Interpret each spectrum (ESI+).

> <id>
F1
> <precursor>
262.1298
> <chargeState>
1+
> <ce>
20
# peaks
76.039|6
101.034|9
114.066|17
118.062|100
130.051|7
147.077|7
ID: Ion formula C11H20NO6+; adduct and structure open. This ion alone may not settle the call. Eluted at 10.2 min.
Peak formulas, by exact mass: 76.039 C2H6NO2+ (loss of C9H14O4); 130.051 C5H8NO3+ (loss of C6H12O3)

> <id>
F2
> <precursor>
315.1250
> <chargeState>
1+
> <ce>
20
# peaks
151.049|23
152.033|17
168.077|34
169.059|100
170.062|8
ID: Ion formula C10H20N4NaO6+; adduct and structure open. Eluted at 10.1 min.

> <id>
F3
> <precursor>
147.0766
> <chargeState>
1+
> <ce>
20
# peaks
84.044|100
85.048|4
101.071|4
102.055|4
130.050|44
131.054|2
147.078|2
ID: [M+H]+, C5H10N2O3, N=C(O)CCC(N)C(=O)O, Glutamine [level 2]. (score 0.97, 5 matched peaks). Eluted at 10.2 min.
Peak formulas, by exact mass: 84.044 C4H6NO+ (loss of CH5NO2); 101.071 C4H9N2O+ (loss of CH2O2); 102.055 C4H8NO2+ (loss of CH3NO); 130.050 C5H8NO3+ (loss of NH3); 147.078 C5H11N2O3+ (precursor)

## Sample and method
Species: Homo sapiens
Acquired on: Bruker Impact II QqTOF
Sample: clinical group: compensated NAFLD-related cirrhosis; material: serum; method: HILIC; SeQuant ZIC-pHILIC Column; Bruker Impact II QqTOF; chromatography: HILIC; SeQuant ZIC-pHILIC Column
Dataset: Cirrhosis-related metabolomics study
